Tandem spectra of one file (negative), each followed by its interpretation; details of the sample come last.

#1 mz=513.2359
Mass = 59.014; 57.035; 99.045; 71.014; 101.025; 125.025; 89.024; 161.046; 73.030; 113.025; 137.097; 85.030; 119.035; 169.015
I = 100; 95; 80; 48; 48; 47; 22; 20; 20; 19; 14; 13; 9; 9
assignment = C2H3O2-; C3H5O-; C5H7O2-; C3H3O2-; C4H5O3-; C6H5O3-; C3H5O3-; C6H9O5-; C3H5O2-; C5H5O3-; C9H13O-; C4H5O2-; C4H7O4-; C7H5O5-
ID: Ion C25H37O11-, likely [M-H]- of C25H38O11; structure open. Collision energy 27.5.
Candidates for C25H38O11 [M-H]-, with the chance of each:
  CC1=CC(=O)CC(C)(C)C1C=CC(C)OC1OC(COC(=O)CC(C)(O)CC(=O)O)C(O)C(O)C1O (in silico), p=0.06
  CC1=CC(=O)CC(C)(C)C1C=CC(C)OC1OC(CO)C(O)C(OC(=O)CC(C)(O)CC(=O)O)C1O (in silico), p=0.05
  something else, p=0.89

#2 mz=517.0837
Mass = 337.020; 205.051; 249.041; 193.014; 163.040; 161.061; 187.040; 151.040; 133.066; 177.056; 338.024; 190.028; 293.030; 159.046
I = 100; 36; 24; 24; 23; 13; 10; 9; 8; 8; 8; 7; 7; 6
assignment = C14H9O10-; C11H9O4-; C12H9O6-; C9H5O5-; C9H7O3-; C10H9O2-; C11H7O3-; C8H7O3-; C9H9O-; C10H9O3-; -; -; C13H9O8-; C10H7O2-
ID: Ion C20H21O16-, likely [M-H]- of C20H22O16; structure open. Class: Saccharolipids. Collision energy 27.5.

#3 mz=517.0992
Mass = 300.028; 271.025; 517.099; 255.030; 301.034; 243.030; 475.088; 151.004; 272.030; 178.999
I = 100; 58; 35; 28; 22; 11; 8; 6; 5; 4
assignment = C15H8O7-•; -; precursor; -; -; C13H7O5-; C22H19O12-; -; -; -
ID: Ion C24H21O13-, likely [M-H]- of C24H22O13; structure open. Collision energy 27.5.

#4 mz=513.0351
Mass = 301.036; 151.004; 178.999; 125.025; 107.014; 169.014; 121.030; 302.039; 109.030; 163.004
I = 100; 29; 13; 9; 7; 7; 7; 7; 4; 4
assignment = C15H9O7-; -; -; C6H5O3-; -; C7H5O5-; C7H5O2-; -; C6H5O2-; -
ID: Ion C20H17O14S-, likely [M-H]- of C20H18O14S; structure open. Collision energy 27.5.

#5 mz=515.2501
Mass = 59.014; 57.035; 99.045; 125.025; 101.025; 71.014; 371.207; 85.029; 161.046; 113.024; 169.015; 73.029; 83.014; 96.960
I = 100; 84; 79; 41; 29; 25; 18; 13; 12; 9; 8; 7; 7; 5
assignment = C2H3O2-; C3H5O-; C5H7O2-; C6H5O3-; C4H5O3-; C3H3O2-; C19H31O7-; C4H5O2-; C6H9O5-; C5H5O3-; C7H5O5-; C3H5O2-; C4H3O2-; -
ID: Ion C25H39O11-, likely [M-H]- of C25H40O11; structure open. Collision energy 27.5.

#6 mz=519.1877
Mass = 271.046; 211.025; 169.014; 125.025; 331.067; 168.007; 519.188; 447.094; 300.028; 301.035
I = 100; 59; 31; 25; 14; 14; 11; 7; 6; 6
assignment = C11H11O8-; C9H7O6-; C7H5O5-; C6H5O3-; C13H15O10-; C7H4O5-•; precursor; C21H19O11-; -; C15H9O7-
ID: Ion C26H31O11-, likely [M-H]- of C26H32O11; structure open. Collision energy 27.5.

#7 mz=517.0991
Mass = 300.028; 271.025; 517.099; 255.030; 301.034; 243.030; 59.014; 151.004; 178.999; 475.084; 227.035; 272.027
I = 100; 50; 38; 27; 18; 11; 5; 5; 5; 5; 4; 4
assignment = C15H8O7-•; -; precursor; -; -; C13H7O5-; C2H3O2-; -; -; -; C13H7O4-; -
ID: Ion C24H21O13-, likely [M-H]- of C24H22O13; structure open. Collision energy 27.5.

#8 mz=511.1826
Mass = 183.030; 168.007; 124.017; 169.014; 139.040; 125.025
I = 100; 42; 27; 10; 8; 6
assignment = C8H7O5-; C7H4O5-•; C6H4O3-•; C7H5O5-; C7H7O3-; C6H5O3-
ID: Ion C24H31O12-, likely [M-H]- of C24H32O12; structure open. Collision energy 27.5.

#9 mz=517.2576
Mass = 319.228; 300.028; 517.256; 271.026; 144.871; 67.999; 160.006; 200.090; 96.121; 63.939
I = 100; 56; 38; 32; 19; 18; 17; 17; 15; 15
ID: Unassigned. Collision energy 27.5.

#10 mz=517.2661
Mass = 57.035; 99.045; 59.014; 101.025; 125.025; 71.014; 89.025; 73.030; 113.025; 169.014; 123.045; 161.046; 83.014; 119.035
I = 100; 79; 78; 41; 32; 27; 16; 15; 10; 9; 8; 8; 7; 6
assignment = C3H5O-; C5H7O2-; C2H3O2-; C4H5O3-; C6H5O3-; C3H3O2-; C3H5O3-; C3H5O2-; C5H5O3-; C7H5O5-; C7H7O2-; C6H9O5-; C4H3O2-; C4H7O4-
ID: Ion formula C25H41O11-; adduct and structure open. Collision energy 27.5.

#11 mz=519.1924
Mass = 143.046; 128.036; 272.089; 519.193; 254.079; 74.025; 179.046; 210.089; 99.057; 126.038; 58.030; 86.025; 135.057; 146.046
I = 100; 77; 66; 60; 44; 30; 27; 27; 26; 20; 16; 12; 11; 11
assignment = C5H7N2O3-; C5H6NO3-; C10H14N3O6-; precursor; C10H12N3O5-; C2H4NO2-; C8H7N2O3-; C9H12N3O3-; C4H7N2O-; C6H8NS-; C2H4NO-; C3H4NO2-; C7H7N2O-; C5H8NO4-
ID: Ion C24H31N4O7S-, likely [M-H]- of C24H32N4O7S; structure open. Class: Carboxylic acids and derivatives. Collision energy 27.5.

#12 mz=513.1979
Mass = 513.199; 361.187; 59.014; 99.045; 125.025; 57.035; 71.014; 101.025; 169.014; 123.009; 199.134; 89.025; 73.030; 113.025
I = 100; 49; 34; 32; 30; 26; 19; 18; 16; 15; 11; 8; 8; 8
assignment = precursor; C17H29O8-; C2H3O2-; C5H7O2-; C6H5O3-; C3H5O-; C3H3O2-; C4H5O3-; C7H5O5-; -; C11H19O3-; C3H5O3-; C3H5O2-; C5H5O3-
ID: Ion C24H33O12-, likely [M-H]- of C24H34O12; structure open. Collision energy 27.5.

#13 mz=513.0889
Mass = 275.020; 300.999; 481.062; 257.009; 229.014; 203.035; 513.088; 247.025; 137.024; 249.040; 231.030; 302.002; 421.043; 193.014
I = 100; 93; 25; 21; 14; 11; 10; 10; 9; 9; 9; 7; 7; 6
assignment = C13H7O7-; -; C20H17O14-; -; -; C11H7O4-; precursor; C12H7O6-; C7H5O3-; C12H9O6-; C12H7O5-; -; C18H13O12-; C9H5O5-
ID: Ion C21H21O15-, likely [M-H]- of C21H22O15; structure open. Collision energy 27.5.

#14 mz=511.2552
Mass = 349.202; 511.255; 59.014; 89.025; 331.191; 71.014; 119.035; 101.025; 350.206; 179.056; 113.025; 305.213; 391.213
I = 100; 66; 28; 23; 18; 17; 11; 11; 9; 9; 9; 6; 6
assignment = C20H29O5-; precursor; C2H3O2-; C3H5O3-; C20H27O4-; C3H3O2-; C4H7O4-; C4H5O3-; -; C6H11O6-; C5H5O3-; C19H29O3-; C22H31O6-
ID: Ion C26H39O10-, likely [M-H]- of C26H40O10; structure open. Class: Prenol lipids. Collision energy 27.5.

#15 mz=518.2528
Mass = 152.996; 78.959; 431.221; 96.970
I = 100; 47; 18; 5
assignment = C3H6O5P-; O3P-; C21H36O7P-; H2O4P-
ID: [M-H]- of LPS 18:3, C24H42NO9P. Collision energy 27.5.

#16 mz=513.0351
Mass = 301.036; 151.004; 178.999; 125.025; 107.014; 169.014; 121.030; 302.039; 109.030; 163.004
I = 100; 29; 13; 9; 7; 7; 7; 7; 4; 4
assignment = C15H9O7-; -; -; C6H5O3-; -; C7H5O5-; C7H5O2-; -; C6H5O2-; -
ID: Ion C20H17O14S-, likely [M-H]- of C20H18O14S; structure open. Collision energy 27.5.

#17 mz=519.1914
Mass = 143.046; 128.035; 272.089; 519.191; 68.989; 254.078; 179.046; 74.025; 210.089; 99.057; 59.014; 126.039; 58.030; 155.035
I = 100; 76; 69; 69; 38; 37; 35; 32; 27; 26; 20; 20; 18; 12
assignment = C5H7N2O3-; C5H6NO3-; C10H14N3O6-; precursor; -; C10H12N3O5-; C8H7N2O3-; C2H4NO2-; C9H12N3O3-; C4H7N2O-; C2H3O2-; C6H8NS-; C2H4NO-; C7H7O4-
ID: Ion C24H31N4O7S-, likely [M-H]- of C24H32N4O7S; structure open. Collision energy 27.5.

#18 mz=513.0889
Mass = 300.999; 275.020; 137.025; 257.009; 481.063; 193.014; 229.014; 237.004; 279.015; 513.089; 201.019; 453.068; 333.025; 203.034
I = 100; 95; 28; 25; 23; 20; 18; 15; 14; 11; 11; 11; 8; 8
assignment = -; C13H7O7-; C7H5O3-; -; C20H17O14-; C9H5O5-; -; -; C12H7O8-; precursor; -; C19H17O13-; C15H9O9-; -
ID: Ion formula C21H21O15-; adduct and structure open. Class: Tannins. Collision energy 27.5.

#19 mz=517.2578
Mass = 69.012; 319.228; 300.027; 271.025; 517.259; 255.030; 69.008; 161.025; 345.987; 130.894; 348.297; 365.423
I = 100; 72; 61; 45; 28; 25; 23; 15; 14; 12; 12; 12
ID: Not annotated. Collision energy 27.5.

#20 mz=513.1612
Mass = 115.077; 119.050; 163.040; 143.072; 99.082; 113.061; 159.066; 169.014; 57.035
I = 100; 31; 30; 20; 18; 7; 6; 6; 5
assignment = C6H11O2-; C8H7O-; C9H7O3-; C7H11O3-; C6H11O-; C6H9O2-; C7H11O4-; C7H5O5-; C3H5O-
ID: Ion C23H29O13-, likely [M-H]- of C23H30O13; structure open. Collision energy 27.5.

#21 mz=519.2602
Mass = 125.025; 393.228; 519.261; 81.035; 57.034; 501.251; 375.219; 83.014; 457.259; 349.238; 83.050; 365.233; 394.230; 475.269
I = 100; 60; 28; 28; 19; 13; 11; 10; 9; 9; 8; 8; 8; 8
assignment = C6H5O3-; C22H33O6-; precursor; C5H5O-; C3H5O-; C28H37O8-; C22H31O5-; C4H3O2-; C27H37O6-; -; C5H7O-; C21H33O5-; -; -
ID: Ion formula C28H39O9-; adduct and structure open. Collision energy 27.5.

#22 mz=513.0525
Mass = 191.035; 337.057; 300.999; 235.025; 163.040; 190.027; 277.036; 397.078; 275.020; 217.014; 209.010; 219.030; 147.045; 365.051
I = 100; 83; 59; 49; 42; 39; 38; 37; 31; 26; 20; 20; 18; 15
assignment = C10H7O4-; C15H13O9-; -; C11H7O6-; C9H7O3-; C10H6O4-•; C13H9O7-; C17H17O11-; C13H7O7-; -; C9H5O6-; C11H7O5-; C9H7O2-; C16H13O10-
ID: Ion C20H17O16-, likely [M-H]- of C20H18O16; structure open. Collision energy 27.5.

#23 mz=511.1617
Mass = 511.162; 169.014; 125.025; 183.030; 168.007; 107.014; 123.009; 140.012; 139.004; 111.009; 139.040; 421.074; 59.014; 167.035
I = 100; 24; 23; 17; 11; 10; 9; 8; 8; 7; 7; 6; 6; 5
assignment = precursor; C7H5O5-; C6H5O3-; C8H7O5-; C7H4O5-•; -; -; C6H4O4-•; -; C5H3O3-; C7H7O3-; -; C2H3O2-; C8H7O4-
ID: Ion formula C27H27O10-; adduct and structure open. Collision energy 27.5.

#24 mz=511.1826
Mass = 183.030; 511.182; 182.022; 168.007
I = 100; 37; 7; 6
assignment = C8H7O5-; precursor; -; -
ID: Ion C24H31O12-, likely [M-H]- of C24H32O12; structure open. Collision energy 27.5.

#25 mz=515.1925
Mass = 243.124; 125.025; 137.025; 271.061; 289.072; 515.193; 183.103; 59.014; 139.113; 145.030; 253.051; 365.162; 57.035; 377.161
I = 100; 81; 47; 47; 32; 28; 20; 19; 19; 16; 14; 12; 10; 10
assignment = C12H19O5-; C6H5O3-; C7H5O3-; C15H11O5-; C15H13O6-; precursor; C10H15O3-; C2H3O2-; C9H15O-; C9H5O2-; C15H9O4-; C19H25O7-; C3H5O-; C20H25O7-
ID: Ion formula C27H31O10-; adduct and structure open. Collision energy 27.5.

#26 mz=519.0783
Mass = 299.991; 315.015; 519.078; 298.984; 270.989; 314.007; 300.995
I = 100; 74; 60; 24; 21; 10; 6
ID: Ion C23H19O14-, likely [M-H]- of C23H20O14; structure open. Class: Tannins. Collision energy 27.5.

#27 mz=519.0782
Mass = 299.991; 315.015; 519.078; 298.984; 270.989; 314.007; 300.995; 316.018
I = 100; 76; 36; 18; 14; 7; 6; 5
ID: Ion C23H19O14-, likely [M-H]- of C23H20O14; structure open. Collision energy 27.5.

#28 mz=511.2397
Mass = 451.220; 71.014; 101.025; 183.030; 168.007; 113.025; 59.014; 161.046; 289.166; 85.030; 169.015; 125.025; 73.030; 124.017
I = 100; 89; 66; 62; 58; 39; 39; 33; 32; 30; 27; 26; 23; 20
assignment = C20H35O11-; C3H3O2-; C4H5O3-; C8H7O5-; C7H4O5-•; C5H5O3-; C2H3O2-; C6H9O5-; C14H25O6-; C4H5O2-; C7H5O5-; C6H5O3-; C3H5O2-; C6H4O3-•
ID: Ion formula C22H39O13-; adduct and structure open. Collision energy 27.5.

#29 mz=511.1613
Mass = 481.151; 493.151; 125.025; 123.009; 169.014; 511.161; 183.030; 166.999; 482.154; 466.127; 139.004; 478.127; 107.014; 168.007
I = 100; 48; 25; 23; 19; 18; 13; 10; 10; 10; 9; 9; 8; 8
assignment = C26H25O9-; C27H25O9-; C6H5O3-; -; C7H5O5-; precursor; C8H7O5-; -; -; -; -; -; -; -
ID: Tentative composition C27H27O10-. Collision energy 27.5.

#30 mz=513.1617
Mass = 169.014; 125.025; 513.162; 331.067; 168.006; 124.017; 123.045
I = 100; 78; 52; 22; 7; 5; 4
assignment = C7H5O5-; C6H5O3-; precursor; C13H15O10-; -; -; C7H7O2-
ID: Ion C23H29O13-, likely [M-H]- of C23H30O13; structure open. Collision energy 27.5.

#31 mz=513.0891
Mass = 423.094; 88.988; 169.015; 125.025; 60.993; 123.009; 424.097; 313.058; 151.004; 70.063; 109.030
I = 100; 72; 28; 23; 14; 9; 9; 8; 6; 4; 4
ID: No annotation. Collision energy 27.5.

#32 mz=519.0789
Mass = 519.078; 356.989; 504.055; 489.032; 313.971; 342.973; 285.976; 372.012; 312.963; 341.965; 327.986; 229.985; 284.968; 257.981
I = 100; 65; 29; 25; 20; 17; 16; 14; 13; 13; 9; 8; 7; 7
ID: No annotation. Collision energy 27.5.

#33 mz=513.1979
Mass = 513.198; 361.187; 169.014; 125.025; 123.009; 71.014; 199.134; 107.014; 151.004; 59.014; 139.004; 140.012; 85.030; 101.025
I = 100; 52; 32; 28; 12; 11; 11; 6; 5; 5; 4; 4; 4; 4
assignment = precursor; C17H29O8-; C7H5O5-; C6H5O3-; -; C3H3O2-; C11H19O3-; -; -; C2H3O2-; -; -; C4H5O2-; C4H5O3-
ID: Ion C24H33O12-, likely [M-H]- of C24H34O12; structure open. Collision energy 27.5.

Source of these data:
Species named by the depositors: Persicaria chinensis
Mass spectrometer: Q Exactive
Dataset: Reference metabolome of Persicaria chinensis, several tissues, redundant spectra removed
